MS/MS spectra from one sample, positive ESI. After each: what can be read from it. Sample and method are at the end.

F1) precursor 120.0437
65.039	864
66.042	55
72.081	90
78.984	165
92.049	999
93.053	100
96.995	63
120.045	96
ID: Ion formula C7H6NO+; adduct and structure open. RT 1068 s.
Fragment ions: 65.039 C5H5+ (loss of C2HNO) | 92.049 C6H6N+ (loss of CO) | 120.045 precursor

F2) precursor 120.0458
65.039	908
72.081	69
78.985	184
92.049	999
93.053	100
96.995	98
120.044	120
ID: Ion formula C7H6NO+; adduct and structure open. RT 926 s.
Fragment ions: 65.039 C5H5+ (loss of C2HNO) | 92.049 C6H6N+ (loss of CO) | 120.044 precursor

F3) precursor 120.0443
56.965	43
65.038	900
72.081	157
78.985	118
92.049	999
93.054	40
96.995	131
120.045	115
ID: Ion formula C7H6NO+; adduct and structure open. RT 959 s.
Fragment ions: 65.038 C5H5+ (loss of C2HNO) | 92.049 C6H6N+ (loss of CO) | 120.045 precursor

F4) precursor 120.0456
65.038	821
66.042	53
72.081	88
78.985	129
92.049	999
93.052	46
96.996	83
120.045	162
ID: Ion formula C7H6NO+; adduct and structure open. RT 995 s.
Fragment ions: 65.038 C5H5+ (loss of C2HNO) | 92.049 C6H6N+ (loss of CO) | 120.045 precursor

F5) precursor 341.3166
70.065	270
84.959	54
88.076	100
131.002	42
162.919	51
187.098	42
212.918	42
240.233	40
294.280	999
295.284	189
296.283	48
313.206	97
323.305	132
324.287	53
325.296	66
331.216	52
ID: Ion formula C20H41N2O2+; adduct and structure open. RT 1040 s.
Fragment ions: 70.065 C4H8N+ | 88.076 C4H10NO+ | 240.233 C15H30NO+ | 294.280 C19H36NO+ (loss of CH5NO) | 323.305 C20H39N2O+ (loss of H2O) | 324.287 C20H38NO2+ (loss of NH3)

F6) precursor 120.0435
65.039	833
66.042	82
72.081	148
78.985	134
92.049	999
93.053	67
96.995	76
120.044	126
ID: Ion formula C7H6NO+; adduct and structure open. RT 1016 s.
Fragment ions: 65.039 C5H5+ (loss of C2HNO) | 92.049 C6H6N+ (loss of CO) | 120.044 precursor

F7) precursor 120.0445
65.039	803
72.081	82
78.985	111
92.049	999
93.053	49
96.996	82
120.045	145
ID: Ion formula C7H6NO+; adduct and structure open. RT 967 s.
Fragment ions: 65.039 C5H5+ (loss of C2HNO) | 92.049 C6H6N+ (loss of CO) | 120.045 precursor

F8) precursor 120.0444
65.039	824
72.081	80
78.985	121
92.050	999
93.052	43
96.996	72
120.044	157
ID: Ion formula C7H6NO+; adduct and structure open. RT 1082 s.
Fragment ions: 65.039 C5H5+ (loss of C2HNO) | 92.050 C6H6N+ (loss of CO)

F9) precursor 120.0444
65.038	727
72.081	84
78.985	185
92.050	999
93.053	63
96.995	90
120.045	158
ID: Ion formula C7H6NO+; adduct and structure open. RT 986 s.
Fragment ions: 65.038 C5H5+ (loss of C2HNO) | 92.050 C6H6N+ (loss of CO) | 120.045 precursor

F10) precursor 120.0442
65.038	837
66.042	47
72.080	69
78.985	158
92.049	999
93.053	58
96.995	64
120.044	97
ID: Ion formula C7H6NO+; adduct and structure open. RT 991 s.
Fragment ions: 65.038 C5H5+ (loss of C2HNO) | 92.049 C6H6N+ (loss of CO) | 120.044 precursor

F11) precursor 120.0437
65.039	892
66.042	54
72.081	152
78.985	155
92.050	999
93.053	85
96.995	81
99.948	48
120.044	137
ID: Ion formula C7H6NO+; adduct and structure open. RT 1141 s.
Fragment ions: 65.039 C5H5+ (loss of C2HNO) | 92.050 C6H6N+ (loss of CO) | 120.044 precursor

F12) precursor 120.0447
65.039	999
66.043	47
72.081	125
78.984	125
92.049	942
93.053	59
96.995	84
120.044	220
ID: Ion formula C7H6NO+; adduct and structure open. RT 983 s.
Fragment ions: 65.039 C5H5+ (loss of C2HNO) | 92.049 C6H6N+ (loss of CO) | 120.044 precursor

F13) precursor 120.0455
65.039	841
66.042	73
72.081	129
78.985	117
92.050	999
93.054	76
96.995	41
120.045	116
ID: Ion formula C7H6NO+; adduct and structure open. RT 1133 s.
Fragment ions: 65.039 C5H5+ (loss of C2HNO) | 92.050 C6H6N+ (loss of CO) | 120.045 precursor

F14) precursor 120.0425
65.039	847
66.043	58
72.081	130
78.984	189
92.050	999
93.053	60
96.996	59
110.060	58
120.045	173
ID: Ion formula C7H6NO+; adduct and structure open. RT 905 s.
Fragment ions: 65.039 C5H5+ (loss of C2HNO) | 92.050 C6H6N+ (loss of CO) | 120.045 precursor

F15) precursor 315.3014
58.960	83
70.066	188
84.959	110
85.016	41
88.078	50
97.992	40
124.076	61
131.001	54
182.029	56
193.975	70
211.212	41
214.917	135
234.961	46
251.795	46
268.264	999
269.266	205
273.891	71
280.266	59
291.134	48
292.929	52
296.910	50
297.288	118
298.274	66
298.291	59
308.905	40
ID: Ion formula C18H39N2O2+; adduct and structure open. RT 996 s.
Fragment ions: 70.066 C4H8N+ | 88.078 C4H10NO+ | 124.076 C7H10NO+ | 268.264 C17H34NO+ (loss of CH5NO) | 280.266 C18H34NO+ (loss of H2O + NH3) | 297.288 C18H37N2O+ (loss of H2O) | 298.274 C18H36NO2+ (loss of NH3)

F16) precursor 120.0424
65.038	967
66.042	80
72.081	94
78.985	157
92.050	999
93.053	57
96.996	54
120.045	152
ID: Ion formula C7H6NO+; adduct and structure open. RT 1034 s.
Fragment ions: 65.038 C5H5+ (loss of C2HNO) | 92.050 C6H6N+ (loss of CO) | 120.045 precursor

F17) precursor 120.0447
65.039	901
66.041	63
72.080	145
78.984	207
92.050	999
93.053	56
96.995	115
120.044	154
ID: Ion formula C7H6NO+; adduct and structure open. RT 933 s.
Fragment ions: 65.039 C5H5+ (loss of C2HNO) | 92.050 C6H6N+ (loss of CO) | 120.044 precursor

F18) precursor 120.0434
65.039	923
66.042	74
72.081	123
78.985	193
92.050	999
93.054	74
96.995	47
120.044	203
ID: Ion formula C7H6NO+; adduct and structure open. RT 956 s.
Fragment ions: 65.039 C5H5+ (loss of C2HNO) | 92.050 C6H6N+ (loss of CO) | 120.044 precursor

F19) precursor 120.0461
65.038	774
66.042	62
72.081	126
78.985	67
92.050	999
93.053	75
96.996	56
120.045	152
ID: Ion formula C7H6NO+; adduct and structure open. RT 1152 s.
Fragment ions: 65.038 C5H5+ (loss of C2HNO) | 92.050 C6H6N+ (loss of CO) | 120.045 precursor

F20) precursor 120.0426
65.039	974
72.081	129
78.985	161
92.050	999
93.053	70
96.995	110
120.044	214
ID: Ion formula C7H6NO+; adduct and structure open. RT 945 s.
Fragment ions: 65.039 C5H5+ (loss of C2HNO) | 92.050 C6H6N+ (loss of CO) | 120.044 precursor

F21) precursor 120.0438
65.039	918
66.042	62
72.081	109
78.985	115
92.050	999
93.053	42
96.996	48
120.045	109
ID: Ion formula C7H6NO+; adduct and structure open. RT 1089 s.
Fragment ions: 65.039 C5H5+ (loss of C2HNO) | 92.050 C6H6N+ (loss of CO) | 120.045 precursor

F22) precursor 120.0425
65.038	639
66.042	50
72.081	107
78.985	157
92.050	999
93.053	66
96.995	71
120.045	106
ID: Ion formula C7H6NO+; adduct and structure open. RT 1050 s.
Fragment ions: 65.038 C5H5+ (loss of C2HNO) | 92.050 C6H6N+ (loss of CO) | 120.045 precursor

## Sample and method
Instrument: maXis
Run type: blank
Study: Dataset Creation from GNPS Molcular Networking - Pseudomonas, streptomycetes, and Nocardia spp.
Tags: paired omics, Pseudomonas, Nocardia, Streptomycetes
